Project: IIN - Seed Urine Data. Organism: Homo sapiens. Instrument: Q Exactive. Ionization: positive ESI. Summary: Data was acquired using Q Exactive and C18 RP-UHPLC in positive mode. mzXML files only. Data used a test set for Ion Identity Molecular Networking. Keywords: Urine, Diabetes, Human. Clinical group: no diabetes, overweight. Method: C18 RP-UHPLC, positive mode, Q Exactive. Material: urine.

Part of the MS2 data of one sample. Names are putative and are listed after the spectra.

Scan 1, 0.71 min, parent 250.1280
233.0628(44)|232.0720(56)|215.0914(47) = C10H15O5+ (loss of H2O + NH3)|197.0809(77) = C10H13O4+ (loss of 2 H2O + NH3)|179.0706(65) = C10H11O3+ (loss of H9NO3)|172.0684(33)|171.0651(53) = C8H11O4+ (loss of C2H9NO2)|155.0702(54) = C8H11O3+ (loss of C2H9NO3)|153.0547(33) = C8H9O3+ (loss of C2H11NO3)|151.0753(67) = C9H11O2+ (loss of CH9NO4)|147.0249(20)|137.0457(58)|136.0475(29)|135.0441(35) = C8H7O2+|114.0661(33)|111.0444(21) = C6H7O2+|108.0524(42)|107.0491(100) = C7H7O+|86.0965(41)|83.0493(19) = C5H7O+|76.0217(31)|61.0401(29)
Scan 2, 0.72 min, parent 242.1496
242.1503(29) = C11H20N3O3+ (precursor)|225.1250(4)|224.1017(5)|224.0944(4)|197.1470(6)|196.1445(100) = C10H18N3O+ (loss of CH2O2)|182.1176(5) = C10H16NO2+ (loss of CH4N2O)|179.1186(6) = C10H15N2O+ (loss of CH5NO2)|178.0862(3)|162.0550(3)|138.0914(9) = C8H12NO+|123.0440(5) = C7H7O2+|114.0663(8) = C4H8N3O+|113.0711(6) = C5H9N2O+|84.0809(98) = C5H10N+|83.0604(3)|70.0655(5) = C4H8N+|61.0400(4)
Scan 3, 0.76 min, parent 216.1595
216.1597(100) = C11H22NO3+ (precursor)|198.1487(40) = C11H20NO2+ (loss of H2O)|198.1126(13)|170.1178(23) = C9H16NO2+ (loss of C2H6O)|155.0701(11)|153.0911(10) = C9H13O2+ (loss of C2H9NO)|152.1068(16) = C9H14NO+ (loss of C2H8O2)|151.0755(12)|135.0806(11) = C9H11O+ (loss of C2H11NO2)|121.0650(35) = C8H9O+ (loss of C3H13NO2)|112.0757(13) = C6H10NO+|107.0490(10) = C7H7O+|98.0601(23) = C5H8NO+|95.0855(25) = C7H11+|93.0699(10) = C7H9+|89.9638(10)|87.0441(20) = C4H7O2+|86.0602(16) = C4H8NO+|81.0336(23) = C5H5O+|72.0811(34) = C4H10N+|70.0654(47) = C4H8N+|61.0401(9)
Scan 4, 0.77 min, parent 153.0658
153.0659(100) = C7H9N2O2+ (precursor)|136.0754(2)|136.0393(21) = C7H6NO2+ (loss of NH3)|135.0552(1)|126.0912(2)|126.0549(4) = C6H8NO2+ (loss of HCN)|125.0709(2) = C6H9N2O+ (loss of CO)|125.0596(1)|124.0758(1)|122.0236(1) = C6H4NO2+ (loss of CH5N)|111.0440(1) = C6H7O2+ (loss of CH2N2)|110.0600(4) = C6H8NO+ (loss of HNCO)|108.0808(1)|108.0443(2) = C6H6NO+ (loss of CH3NO)|107.0853(1)|107.0604(1) = C6H7N2+ (loss of CH2O2)|107.0492(2)|97.0648(1) = C6H9O+ (loss of CN2O)|93.0698(1)|79.0544(1) = C6H7+ (loss of CH2N2O2)|71.0494(1) = C4H7O+ (loss of C3H2N2O)|69.0337(1)
Scan 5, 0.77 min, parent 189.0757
153.0546(3)|147.0250(4)|146.0600(13)|135.0439(8) = C8H7O2+ (loss of 3 H2O)|130.0581(3)|129.0545(100) = C6H9O3+ (loss of C2H4O2)|125.0597(5) = C7H9O2+ (loss of CH2O2 + H2O)|118.0651(4)|111.0440(34) = C6H7O2+ (loss of C2H6O3)|107.0490(4)|84.0808(3)|83.0492(5) = C5H7O+|76.0395(3)|69.0338(7) = C4H5O+
Scan 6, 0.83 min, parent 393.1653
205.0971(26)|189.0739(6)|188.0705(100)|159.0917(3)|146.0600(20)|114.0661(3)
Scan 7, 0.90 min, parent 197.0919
197.0925(14) = C9H13N2O3+ (precursor)|183.0763(10) = C8H11N2O3+ (loss of CH2)|180.0653(6) = C9H10NO3+ (loss of NH3)|179.0818(6) = C9H11N2O2+ (loss of H2O)|162.0550(10) = C9H8NO2+ (loss of H2O + NH3)|155.0805(3)|154.0861(16) = C8H12NO2+ (loss of HNCO)|151.0864(20) = C8H11N2O+ (loss of CH2O2)|136.0756(65) = C8H10NO+ (loss of CH3NO2)|134.0963(9)|122.0317(17)|121.0283(100) = C7H5O2+ (loss of C2H8N2O)|111.0440(5) = C6H7O2+ (loss of C3H6N2O)|109.0760(8) = C6H9N2+ (loss of C3H4O3)|87.0441(9) = C4H7O2+|84.0808(4)|68.0497(4) = C4H6N+
Scan 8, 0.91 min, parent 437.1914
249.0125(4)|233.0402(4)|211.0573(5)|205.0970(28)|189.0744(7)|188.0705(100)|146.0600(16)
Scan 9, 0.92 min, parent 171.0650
154.0861(12)|153.0547(21) = C8H9O3+ (loss of H2O)|135.0440(86) = C8H7O2+ (loss of 2 H2O)|129.0545(42) = C6H9O3+ (loss of C2H2O)|126.1025(13)|126.0913(9)|125.0707(13)|125.0596(42) = C7H9O2+ (loss of CH2O2)|124.0868(30)|111.0440(31) = C6H7O2+ (loss of C2H4O2)|109.0760(36)|107.0491(100) = C7H7O+ (loss of CH2O2 + H2O)|100.0756(13)|97.0760(10)|97.0649(19) = C6H9O+ (loss of C2H2O3)|96.0681(28)|95.0491(16) = C6H7O+ (loss of C2H4O3)|83.0492(27) = C5H7O+ (loss of C3H4O3)|81.0700(15) = C6H9+ (loss of C2H2O4)|81.0336(34) = C5H5O+ (loss of C3H6O3)|79.0544(77) = C6H7+ (loss of C2H4O4)|69.0338(15) = C4H5O+
Scan 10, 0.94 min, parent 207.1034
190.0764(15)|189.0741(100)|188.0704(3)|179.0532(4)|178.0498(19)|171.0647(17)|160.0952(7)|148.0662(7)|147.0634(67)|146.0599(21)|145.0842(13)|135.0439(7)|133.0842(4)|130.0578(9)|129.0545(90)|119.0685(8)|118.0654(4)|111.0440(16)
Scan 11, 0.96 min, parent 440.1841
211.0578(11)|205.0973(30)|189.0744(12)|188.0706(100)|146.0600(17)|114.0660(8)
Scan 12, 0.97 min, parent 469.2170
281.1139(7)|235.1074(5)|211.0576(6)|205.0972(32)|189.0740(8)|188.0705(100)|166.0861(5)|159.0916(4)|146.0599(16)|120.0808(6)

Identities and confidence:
1 (250.1280): Ion formula C10H20NO6+; adduct and structure open. Estimated probability 0.99.
2 (242.1496): C11H20N3O3+; most likely C11H19N3O3 as [M+H]+. No structure assigned.
Chance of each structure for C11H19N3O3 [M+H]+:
  N6-[(2R)-3,4-Dihydro-2H-pyrrol-2-ylcarbonyl]-lysine, NC(CCCCNC(=O)C1CCC=N1)C(=O)O 33%
  2-amino-6-[[(2S)-2-aminopent-4-ynoyl]amino]hexanoic acid, C#CCC(N)C(=O)NCCCCC(N)C(=O)O 5%
  other 62%
3 (216.1595): C11H22NO3+; most likely C11H21NO3 as [M+H]+. No structure assigned.
Chance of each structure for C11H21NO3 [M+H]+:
  CCC=CCCCNC(C(=O)O)C(C)O 15%
  GABA-C7:0, CCCCCCC(=O)NCCCC(=O)O (in silico) 7%
  4-[(1-hydroxycyclohexyl)methylamino]butanoic acid, O=C(O)CCCNCC1(O)CCCCC1 5%
  CCCCCC(O)C=CCNCC(=O)O (in silico) 3%
  other 70%
4 (153.0658): Ion formula C7H9N2O2+; adduct and structure open.
5 (189.0757): C8H13O5+; most likely C8H12O5 as [M+H]+. No structure assigned. Estimated probability 0.72.
Chance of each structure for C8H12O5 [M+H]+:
  2-[(2S,5R)-5-(carboxymethyl)oxolan-2-yl]acetic acid, O=C(O)CC1CCC(CC(=O)O)O1 41%
  other 59%
6 (393.1653): Unassigned.
7 (197.0919): Ion formula C9H13N2O3+; adduct and structure open.
8 (437.1914): No confident match or formula.
9 (171.0650): Ion formula C8H11O4+; adduct and structure open.
10 (207.1034): No annotation.
11 (440.1841): Unknown.
12 (469.2170): No annotation.
